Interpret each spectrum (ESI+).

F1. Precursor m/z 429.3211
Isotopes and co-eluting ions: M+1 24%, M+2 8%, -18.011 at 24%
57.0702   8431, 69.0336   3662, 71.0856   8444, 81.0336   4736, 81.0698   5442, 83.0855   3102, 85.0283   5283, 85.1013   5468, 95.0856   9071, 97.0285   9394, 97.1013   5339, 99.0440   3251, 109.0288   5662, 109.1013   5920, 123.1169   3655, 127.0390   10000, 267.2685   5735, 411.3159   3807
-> Composition C24H45O6+; not identified further. (p = 0.99). tR 983 s. Energy setting: 32.
Peak assignments: 57.0702 C4H9+; 69.0336 C4H5O+; 71.0856 C5H11+; 81.0336 C5H5O+; 81.0698 C6H9+; 83.0855 C6H11+; 85.0283 C4H5O2+; 85.1013 C6H13+; 95.0856 C7H11+; 97.0285 C5H5O2+; 97.1013 C7H13+; 99.0440 C5H7O2+; 109.0288 C6H5O2+; 109.1013 C8H13+; 123.1169 C9H15+; 127.0390 C6H7O3+; 267.2685 C18H35O+ (loss of C6H10O5)

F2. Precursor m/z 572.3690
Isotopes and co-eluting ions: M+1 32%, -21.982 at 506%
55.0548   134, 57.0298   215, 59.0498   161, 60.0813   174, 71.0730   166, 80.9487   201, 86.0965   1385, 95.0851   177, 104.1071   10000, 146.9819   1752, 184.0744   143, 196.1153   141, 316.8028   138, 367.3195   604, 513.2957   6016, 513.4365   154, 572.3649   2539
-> Ion C28H56NNaO7P+, likely [M+Na]+ of C28H56NO7P; structure open. Likely class: Glycerophospholipids. (p = 0.99). tR 983 s. Energy setting: 32.
Peak assignments: 86.0965 C5H12N+; 104.1071 C5H14NO+; 146.9819 C2H5NaO4P+; 367.3195 C21H44NaO3+; 513.2957 C25H47NaO7P+ (loss of C3H9N); 572.3649 C28H56NNaO7P+ (precursor)

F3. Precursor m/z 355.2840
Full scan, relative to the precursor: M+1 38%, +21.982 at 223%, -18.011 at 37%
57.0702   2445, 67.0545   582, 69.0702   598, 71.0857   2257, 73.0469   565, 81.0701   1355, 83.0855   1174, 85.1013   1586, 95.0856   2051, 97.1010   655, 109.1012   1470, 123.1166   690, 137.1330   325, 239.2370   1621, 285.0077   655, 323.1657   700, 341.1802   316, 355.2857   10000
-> Composition C21H39O4+; not identified further. (p = 1.00). tR 988 s. Energy setting: 32.
Peak assignments: 57.0702 C4H9+; 67.0545 C5H7+; 69.0702 C5H9+; 71.0857 C5H11+; 81.0701 C6H9+; 83.0855 C6H11+; 85.1013 C6H13+; 95.0856 C7H11+; 97.1010 C7H13+; 109.1012 C8H13+; 123.1166 C9H15+; 137.1330 C10H17+; 239.2370 C16H31O+ (loss of C5H8O3); 355.2857 C21H39O4+ (precursor)

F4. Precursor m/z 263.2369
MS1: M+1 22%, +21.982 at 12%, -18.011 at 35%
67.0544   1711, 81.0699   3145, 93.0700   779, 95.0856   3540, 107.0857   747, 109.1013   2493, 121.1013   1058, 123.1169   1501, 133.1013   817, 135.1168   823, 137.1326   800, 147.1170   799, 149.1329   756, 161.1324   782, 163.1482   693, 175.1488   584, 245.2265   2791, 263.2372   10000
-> Composition C18H31O+; not identified further. Likely class: Fatty Acyls. (p = 1.00). tR 990 s. Energy setting: 32.
Peak assignments: 67.0544 C5H7+ (loss of C13H24O); 81.0699 C6H9+ (loss of C12H22O); 93.0700 C7H9+ (loss of C11H22O); 95.0856 C7H11+ (loss of C11H20O); 107.0857 C8H11+ (loss of C10H20O); 109.1013 C8H13+ (loss of C10H18O); 121.1013 C9H13+ (loss of C9H18O); 123.1169 C9H15+ (loss of C9H16O); 133.1013 C10H13+ (loss of C8H18O); 135.1168 C10H15+ (loss of C8H16O); 137.1326 C10H17+ (loss of C8H14O); 147.1170 C11H15+ (loss of C7H16O); 149.1329 C11H17+ (loss of C7H14O); 161.1324 C12H17+ (loss of C6H14O); 163.1482 C12H19+ (loss of C6H12O); 175.1488 C13H19+ (loss of C5H12O); 245.2265 C18H29+ (loss of H2O); 263.2372 C18H31O+ (precursor)

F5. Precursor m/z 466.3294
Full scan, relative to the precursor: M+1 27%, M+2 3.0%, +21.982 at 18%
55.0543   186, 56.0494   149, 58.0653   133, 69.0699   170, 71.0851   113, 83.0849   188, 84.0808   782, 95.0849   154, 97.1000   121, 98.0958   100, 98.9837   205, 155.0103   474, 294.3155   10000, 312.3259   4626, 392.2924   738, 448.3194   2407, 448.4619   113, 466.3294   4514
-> Ion C23H49NO6P+, likely [M+H]+ of C23H48NO6P; structure open. Likely class: Glycerophospholipids. (p = 0.97). tR 990 s. Energy setting: 32.
Peak assignments: 84.0808 C5H10N+; 155.0103 C3H8O5P+; 294.3155 C20H40N+ (loss of C3H9O6P); 312.3259 C20H42NO+ (loss of C3H7O5P); 392.2924 C20H43NO4P+ (loss of C3H6O2); 448.3194 C23H47NO5P+ (loss of H2O); 466.3294 C23H49NO6P+ (precursor)

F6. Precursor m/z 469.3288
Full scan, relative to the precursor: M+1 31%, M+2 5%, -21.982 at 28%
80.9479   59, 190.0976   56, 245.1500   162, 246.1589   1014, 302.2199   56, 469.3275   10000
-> Composition C28H46NaO4+; not identified further. Another ion of the same compound would help confirm this. (p = 0.95). tR 991 s. Energy setting: 32.

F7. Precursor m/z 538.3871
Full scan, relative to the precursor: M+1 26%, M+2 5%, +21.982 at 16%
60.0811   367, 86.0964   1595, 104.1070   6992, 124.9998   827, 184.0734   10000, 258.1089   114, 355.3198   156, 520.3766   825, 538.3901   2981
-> Level 3: LPC 19:0 | C27H56NO7P | [M+H]+. tR 991 s. Energy setting: 32.
Peak assignments: 86.0964 C5H12N+; 104.1070 C5H14NO+; 124.9998 C2H6O4P+; 184.0734 C5H15NO4P+; 520.3766 C27H55NO6P+ (loss of H2O); 538.3901 C27H57NO7P+ (precursor)

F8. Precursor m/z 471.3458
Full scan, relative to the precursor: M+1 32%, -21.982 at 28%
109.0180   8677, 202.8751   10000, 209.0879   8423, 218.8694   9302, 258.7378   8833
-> Unassigned. tR 992 s. Energy setting: 32.

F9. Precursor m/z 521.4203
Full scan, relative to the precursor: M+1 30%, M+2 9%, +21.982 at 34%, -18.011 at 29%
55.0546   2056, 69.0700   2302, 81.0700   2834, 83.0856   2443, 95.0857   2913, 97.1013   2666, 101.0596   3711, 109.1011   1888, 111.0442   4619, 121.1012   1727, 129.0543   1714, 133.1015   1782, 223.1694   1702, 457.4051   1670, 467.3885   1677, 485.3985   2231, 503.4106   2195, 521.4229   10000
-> Ion C32H57O5+, likely [M+H]+ of C32H56O5; structure open. (p = 0.70). tR 992 s. Energy setting: 32.
Peak assignments: 55.0546 C4H7+; 69.0700 C5H9+; 81.0700 C6H9+; 83.0856 C6H11+; 95.0857 C7H11+; 97.1013 C7H13+; 101.0596 C5H9O2+; 109.1011 C8H13+; 111.0442 C6H7O2+; 121.1012 C9H13+; 129.0543 C6H9O3+; 133.1015 C10H13+; 223.1694 C14H23O2+; 457.4051 C31H53O2+ (loss of CH2O2 + H2O); 467.3885 C32H51O2+ (loss of 3 H2O); 485.3985 C32H53O3+ (loss of 2 H2O); 503.4106 C32H55O4+ (loss of H2O); 521.4229 C32H57O5+ (precursor)

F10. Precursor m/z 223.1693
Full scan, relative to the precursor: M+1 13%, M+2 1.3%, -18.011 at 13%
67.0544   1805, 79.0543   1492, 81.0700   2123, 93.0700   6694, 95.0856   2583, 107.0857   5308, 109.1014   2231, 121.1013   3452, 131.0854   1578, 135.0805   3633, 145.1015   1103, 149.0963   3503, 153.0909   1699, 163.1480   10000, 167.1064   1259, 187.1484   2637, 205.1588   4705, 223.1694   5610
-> Composition C14H23O2+; not identified further. (p = 1.00) May be an in-source fragment of F9. tR 992 s. Energy setting: 32.
Peak assignments: 67.0544 C5H7+ (loss of C9H16O2); 79.0543 C6H7+ (loss of C8H16O2); 81.0700 C6H9+ (loss of C8H14O2); 93.0700 C7H9+ (loss of C7H14O2); 95.0856 C7H11+ (loss of C7H12O2); 107.0857 C8H11+ (loss of C6H12O2); 109.1014 C8H13+ (loss of C6H10O2); 121.1013 C9H13+ (loss of C5H10O2); 135.0805 C9H11O+ (loss of C5H12O); 145.1015 C11H13+ (loss of C3H10O2); 149.0963 C10H13O+ (loss of C4H10O); 153.0909 C9H13O2+ (loss of C5H10); 163.1480 C12H19+ (loss of C2H4O2); 167.1064 C10H15O2+ (loss of C4H8); 187.1484 C14H19+ (loss of 2 H2O); 205.1588 C14H21O+ (loss of H2O); 223.1694 C14H23O2+ (precursor)

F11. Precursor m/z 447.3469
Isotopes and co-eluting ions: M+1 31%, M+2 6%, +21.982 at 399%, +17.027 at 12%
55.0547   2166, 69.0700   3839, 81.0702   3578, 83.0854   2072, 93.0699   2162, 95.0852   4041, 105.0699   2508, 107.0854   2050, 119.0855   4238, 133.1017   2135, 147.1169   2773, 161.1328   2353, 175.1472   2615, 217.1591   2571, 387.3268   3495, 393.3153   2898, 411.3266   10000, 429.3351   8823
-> Composition C28H47O4+; not identified further. (p = 0.97). tR 994 s. Energy setting: 32.
Peak assignments: 55.0547 C4H7+; 69.0700 C5H9+; 81.0702 C6H9+; 83.0854 C6H11+; 93.0699 C7H9+; 95.0852 C7H11+; 105.0699 C8H9+; 107.0854 C8H11+; 119.0855 C9H11+; 133.1017 C10H13+; 147.1169 C11H15+; 161.1328 C12H17+; 217.1591 C15H21O+; 387.3268 C26H43O2+ (loss of C2H4O2); 393.3153 C28H41O+ (loss of 3 H2O); 411.3266 C28H43O2+ (loss of 2 H2O); 429.3351 C28H45O3+ (loss of H2O)

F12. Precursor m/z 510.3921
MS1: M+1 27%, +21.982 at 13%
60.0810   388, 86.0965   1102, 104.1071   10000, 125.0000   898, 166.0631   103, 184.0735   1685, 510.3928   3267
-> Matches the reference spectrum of LPC O-18:0: C26H56NO6P, ion [M+H]+. tR 994 s. Energy setting: 32.
Peak assignments: 60.0810 C3H10N+; 86.0965 C5H12N+; 104.1071 C5H14NO+; 125.0000 C2H6O4P+; 184.0735 C5H15NO4P+; 510.3928 C26H57NO6P+ (precursor)

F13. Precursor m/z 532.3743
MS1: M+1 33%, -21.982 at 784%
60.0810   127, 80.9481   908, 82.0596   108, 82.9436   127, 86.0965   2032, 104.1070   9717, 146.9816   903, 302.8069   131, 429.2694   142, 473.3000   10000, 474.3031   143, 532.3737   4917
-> LPC O-18:0, C26H56NO6P, [M+Na]+ (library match). tR 994 s. Energy setting: 32.
Peak assignments: 86.0965 C5H12N+; 104.1070 C5H14NO+; 146.9816 C2H5NaO4P+; 473.3000 C23H47NaO6P+ (loss of C3H9N); 532.3737 C26H56NNaO6P+ (precursor)

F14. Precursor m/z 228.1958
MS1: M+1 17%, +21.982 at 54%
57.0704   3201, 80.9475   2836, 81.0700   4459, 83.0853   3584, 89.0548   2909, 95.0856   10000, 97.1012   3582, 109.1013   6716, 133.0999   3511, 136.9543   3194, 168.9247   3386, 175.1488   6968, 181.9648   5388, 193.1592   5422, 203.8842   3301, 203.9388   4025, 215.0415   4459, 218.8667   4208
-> Composition C13H26NO2+; not identified further. (p = 0.99). tR 996 s. Energy setting: 32.
Candidates, with the chance of each: 1-(heptan-2-ylamino)cyclopentane-1-carboxylic acid, CCCCCC(C)NC1(C(=O)O)CCCC1 as [M+H]+: 0.44; Hydroxymethylpentylcyclohexenecarboxaldehyde, CC(C)(O)CCCC1=CCC(C=O)CC1 as [M+NH4]+: 0.03; something else: 0.53
Peak assignments: 57.0704 C4H9+ (loss of C9H17NO2); 81.0700 C6H9+ (loss of C7H17NO2); 83.0853 C6H11+ (loss of C7H15NO2); 95.0856 C7H11+ (loss of C6H15NO2); 97.1012 C7H13+ (loss of C6H13NO2); 109.1013 C8H13+ (loss of C5H13NO2); 175.1488 C13H19+ (loss of 2 H2O + NH3); 193.1592 C13H21O+ (loss of H2O + NH3)

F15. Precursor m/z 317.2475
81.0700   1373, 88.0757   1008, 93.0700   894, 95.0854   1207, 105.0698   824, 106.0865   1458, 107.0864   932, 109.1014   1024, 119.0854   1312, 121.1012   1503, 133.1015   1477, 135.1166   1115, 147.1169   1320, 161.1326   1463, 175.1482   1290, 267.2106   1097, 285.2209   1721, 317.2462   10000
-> Composition C21H33O2+; not identified further. (p = 1.00). tR 998 s. Energy setting: 32.
Peak assignments: 81.0700 C6H9+; 93.0700 C7H9+; 95.0854 C7H11+; 105.0698 C8H9+; 107.0864 C8H11+; 109.1014 C8H13+; 119.0854 C9H11+ (loss of C12H22O2); 121.1012 C9H13+ (loss of C12H20O2); 133.1015 C10H13+ (loss of C11H20O2); 135.1166 C10H15+ (loss of C11H18O2); 147.1169 C11H15+ (loss of C10H18O2); 161.1326 C12H17+ (loss of C9H16O2); 175.1482 C13H19+ (loss of C8H14O2); 267.2106 C20H27+ (loss of CH6O2); 285.2209 C20H29O+ (loss of CH4O); 317.2462 C21H33O2+ (precursor)

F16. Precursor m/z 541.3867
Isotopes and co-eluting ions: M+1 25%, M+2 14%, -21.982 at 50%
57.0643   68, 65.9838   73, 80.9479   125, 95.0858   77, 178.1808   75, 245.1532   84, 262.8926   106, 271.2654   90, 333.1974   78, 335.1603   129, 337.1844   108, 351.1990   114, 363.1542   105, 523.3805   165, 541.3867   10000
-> Unknown. tR 999 s. Energy setting: 32.

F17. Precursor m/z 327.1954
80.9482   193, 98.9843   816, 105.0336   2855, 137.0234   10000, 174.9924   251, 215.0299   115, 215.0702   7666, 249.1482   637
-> Octabenzone, CCCCCCCCOc1ccc(C(=O)c2ccccc2)c(O)c1; C21H26O3, [M+H]+. No standard was run. Likely class: Benzene and substituted derivatives. (p = 0.93). tR 999 s. Energy setting: 32.
Candidates for C21H26O3 [M+H]+, with the chance of each: Octabenzone, CCCCCCCCOc1ccc(C(=O)c2ccccc2)c(O)c1: 0.93; something else: 0.07
Peak assignments: 105.0336 C7H5O+ benzoyl; 137.0234 C7H5O3+ (loss of C14H22); 215.0702 C13H11O3+ (piece *Oc1ccc(C(=O)c2ccccc2)c(O)c1); 249.1482 C15H21O3+ (loss of C6H6)

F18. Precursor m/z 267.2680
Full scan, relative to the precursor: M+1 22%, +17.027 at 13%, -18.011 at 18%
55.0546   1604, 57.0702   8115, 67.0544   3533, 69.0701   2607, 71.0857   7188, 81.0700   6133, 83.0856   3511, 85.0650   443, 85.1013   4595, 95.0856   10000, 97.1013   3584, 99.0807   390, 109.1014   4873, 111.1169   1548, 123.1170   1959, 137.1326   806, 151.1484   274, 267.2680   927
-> Composition C18H35O+; not identified further. Likely class: Fatty Acyls. (p = 1.00). tR 1000 s. Energy setting: 32.
Peak assignments: 55.0546 C4H7+; 57.0702 C4H9+; 67.0544 C5H7+; 69.0701 C5H9+ (loss of C13H26O); 71.0857 C5H11+ (loss of C13H24O); 81.0700 C6H9+ (loss of C12H26O); 83.0856 C6H11+ (loss of C12H24O); 85.0650 C5H9O+ (loss of C13H26); 85.1013 C6H13+ (loss of C12H22O); 95.0856 C7H11+ (loss of C11H24O); 97.1013 C7H13+ (loss of C11H22O); 109.1014 C8H13+ (loss of C10H22O); 111.1169 C8H15+ (loss of C10H20O); 123.1170 C9H15+ (loss of C9H20O); 137.1326 C10H17+ (loss of C8H18O); 267.2680 C18H35O+ (precursor)

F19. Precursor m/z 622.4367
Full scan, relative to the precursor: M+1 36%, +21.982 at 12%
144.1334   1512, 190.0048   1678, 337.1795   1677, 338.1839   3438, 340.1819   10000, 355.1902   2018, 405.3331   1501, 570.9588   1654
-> Not annotated. tR 1001 s. Energy setting: 32.

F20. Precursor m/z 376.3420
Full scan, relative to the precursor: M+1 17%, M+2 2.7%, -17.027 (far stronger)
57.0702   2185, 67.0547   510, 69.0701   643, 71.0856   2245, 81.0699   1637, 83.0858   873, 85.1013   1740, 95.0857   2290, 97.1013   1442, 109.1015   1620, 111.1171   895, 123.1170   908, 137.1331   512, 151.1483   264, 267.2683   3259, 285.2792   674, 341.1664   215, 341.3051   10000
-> Level 3: C21H42O4 | [M+NH4]+ | MG 18:0 or isomer. tR 1001 s. Energy setting: 32.
Peak assignments: 71.0856 C5H11+; 81.0699 C6H9+; 83.0858 C6H11+; 85.1013 C6H13+; 95.0857 C7H11+; 97.1013 C7H13+; 109.1015 C8H13+; 111.1171 C8H15+; 123.1170 C9H15+; 137.1331 C10H17+; 151.1483 C11H19+; 267.2683 C18H35O+ (loss of C3H11NO3); 285.2792 C18H37O2+ (loss of C3H9NO2); 341.3051 C21H41O3+ (loss of H2O + NH3)

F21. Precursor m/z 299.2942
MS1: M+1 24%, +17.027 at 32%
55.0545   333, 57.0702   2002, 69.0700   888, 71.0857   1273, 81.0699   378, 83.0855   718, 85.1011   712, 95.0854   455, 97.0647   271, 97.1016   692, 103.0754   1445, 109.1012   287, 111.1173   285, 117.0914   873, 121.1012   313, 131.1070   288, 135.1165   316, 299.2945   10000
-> Ion C19H39O2+, likely [M+H]+ of C19H38O2; structure open. (p = 0.97). tR 1001 s. Energy setting: 32.
Peak assignments: 55.0545 C4H7+; 57.0702 C4H9+; 69.0700 C5H9+; 71.0857 C5H11+; 81.0699 C6H9+; 83.0855 C6H11+; 85.1011 C6H13+; 95.0854 C7H11+; 97.0647 C6H9O+; 97.1016 C7H13+; 103.0754 C5H11O2+ (loss of C14H28); 109.1012 C8H13+ (loss of C11H26O2); 111.1173 C8H15+ (loss of C11H24O2); 117.0914 C6H13O2+ (loss of C13H26); 121.1012 C9H13+ (loss of C10H26O2); 131.1070 C7H15O2+ (loss of C12H24); 135.1165 C10H15+ (loss of C9H24O2); 299.2945 C19H39O2+ (precursor)

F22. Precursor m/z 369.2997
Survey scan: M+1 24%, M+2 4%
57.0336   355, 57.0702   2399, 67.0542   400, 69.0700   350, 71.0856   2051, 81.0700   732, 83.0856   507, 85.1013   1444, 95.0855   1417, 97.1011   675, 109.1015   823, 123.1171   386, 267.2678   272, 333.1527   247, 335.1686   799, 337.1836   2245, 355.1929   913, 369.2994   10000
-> Composition C22H41O4+; not identified further. (p = 0.97). tR 1001 s. Energy setting: 32.
Peak assignments: 57.0336 C3H5O+; 57.0702 C4H9+; 67.0542 C5H7+; 69.0700 C5H9+; 71.0856 C5H11+; 81.0700 C6H9+; 83.0856 C6H11+; 85.1013 C6H13+; 95.0855 C7H11+; 97.1011 C7H13+; 109.1015 C8H13+; 123.1171 C9H15+; 267.2678 C18H35O+ (loss of C4H6O3); 369.2994 C22H41O4+ (precursor)

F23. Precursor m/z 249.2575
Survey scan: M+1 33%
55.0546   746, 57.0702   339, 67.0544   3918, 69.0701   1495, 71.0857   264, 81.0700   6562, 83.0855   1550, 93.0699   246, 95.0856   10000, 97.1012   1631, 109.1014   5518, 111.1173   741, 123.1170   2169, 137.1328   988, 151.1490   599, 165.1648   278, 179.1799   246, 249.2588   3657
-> Composition C18H33+; not identified further. (p = 1.00). tR 1002 s. Energy setting: 32.
Peak assignments: 55.0546 C4H7+ (loss of C14H26); 67.0544 C5H7+ (loss of C13H26); 69.0701 C5H9+ (loss of C13H24); 81.0700 C6H9+ (loss of C12H24); 83.0855 C6H11+ (loss of C12H22); 95.0856 C7H11+ (loss of C11H22); 97.1012 C7H13+ (loss of C11H20); 109.1014 C8H13+ (loss of C10H20); 111.1173 C8H15+ (loss of C10H18); 123.1170 C9H15+ (loss of C9H18); 137.1328 C10H17+ (loss of C8H16); 151.1490 C11H19+ (loss of C7H14); 249.2588 C18H33+ (precursor)

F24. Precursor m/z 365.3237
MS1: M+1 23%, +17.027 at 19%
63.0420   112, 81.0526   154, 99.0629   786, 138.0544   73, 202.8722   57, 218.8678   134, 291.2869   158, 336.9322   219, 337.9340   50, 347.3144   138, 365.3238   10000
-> No annotation. tR 1002 s. Energy setting: 32.

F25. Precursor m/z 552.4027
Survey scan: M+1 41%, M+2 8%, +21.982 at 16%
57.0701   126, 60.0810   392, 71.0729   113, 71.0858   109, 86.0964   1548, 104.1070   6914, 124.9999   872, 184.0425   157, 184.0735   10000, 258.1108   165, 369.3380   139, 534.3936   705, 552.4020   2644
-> lysophosphatidylcholine; LPC 20:0; C28H58NO7P; [M+H]+. tR 1004 s. Energy setting: 32.
Peak assignments: 86.0964 C5H12N+; 104.1070 C5H14NO+; 124.9999 C2H6O4P+; 184.0735 C5H15NO4P+; 534.3936 C28H57NO6P+ (loss of H2O); 552.4020 C28H59NO7P+ (precursor)

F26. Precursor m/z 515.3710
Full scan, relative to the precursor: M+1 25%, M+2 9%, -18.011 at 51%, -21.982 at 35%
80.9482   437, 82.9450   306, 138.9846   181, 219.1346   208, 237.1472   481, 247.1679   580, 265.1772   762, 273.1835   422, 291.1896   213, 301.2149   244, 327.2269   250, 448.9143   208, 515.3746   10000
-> No confident match or formula. tR 1004 s. Energy setting: 32.

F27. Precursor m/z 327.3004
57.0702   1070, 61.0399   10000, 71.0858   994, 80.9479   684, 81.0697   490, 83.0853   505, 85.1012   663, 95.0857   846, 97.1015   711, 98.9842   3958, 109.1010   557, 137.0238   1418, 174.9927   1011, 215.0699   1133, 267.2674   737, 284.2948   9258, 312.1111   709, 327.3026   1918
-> Ion C19H39N2O2+, likely [M+H]+ of C19H38N2O2; structure open. (p = 0.97). tR 1005 s. Energy setting: 32.
Candidates for C19H38N2O2 [M+H]+, with the chance of each: N-carbamoyloctadecanamide, CCCCCCCCCCCCCCCCCC(=O)NC(N)=O: 0.28; something else: 0.72
Peak assignments: 57.0702 C4H9+; 71.0858 C5H11+; 81.0697 C6H9+; 83.0853 C6H11+; 85.1012 C6H13+; 95.0857 C7H11+; 97.1015 C7H13+; 109.1010 C8H13+; 284.2948 C18H38NO+ (loss of HNCO); 327.3026 C19H39N2O2+ (precursor)

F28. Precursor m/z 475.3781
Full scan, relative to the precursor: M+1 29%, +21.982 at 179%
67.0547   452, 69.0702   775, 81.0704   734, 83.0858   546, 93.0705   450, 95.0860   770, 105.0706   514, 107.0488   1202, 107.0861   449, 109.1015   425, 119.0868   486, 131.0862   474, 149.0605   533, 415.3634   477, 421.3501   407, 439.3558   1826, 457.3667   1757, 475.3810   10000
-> Composition C30H51O4+; not identified further. (p = 0.99). tR 1006 s. Energy setting: 32.
Peak assignments: 67.0547 C5H7+; 69.0702 C5H9+; 81.0704 C6H9+; 83.0858 C6H11+; 93.0705 C7H9+; 95.0860 C7H11+; 105.0706 C8H9+; 107.0488 C7H7O+; 107.0861 C8H11+; 109.1015 C8H13+; 131.0862 C10H11+; 149.0605 C9H9O2+; 439.3558 C30H47O2+ (loss of 2 H2O); 457.3667 C30H49O3+ (loss of H2O); 475.3810 C30H51O4+ (precursor)

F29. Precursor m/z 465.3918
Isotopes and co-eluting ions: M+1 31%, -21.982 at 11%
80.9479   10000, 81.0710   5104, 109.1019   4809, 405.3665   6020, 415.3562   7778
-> No confident match or formula. tR 1006 s. Energy setting: 32.

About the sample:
Source: Homo sapiens
MS platform: Thermo Q Exactive HF-X Orbitrap
Run type: standard
Material: NIST SRM 1950 blood plasma
Sample: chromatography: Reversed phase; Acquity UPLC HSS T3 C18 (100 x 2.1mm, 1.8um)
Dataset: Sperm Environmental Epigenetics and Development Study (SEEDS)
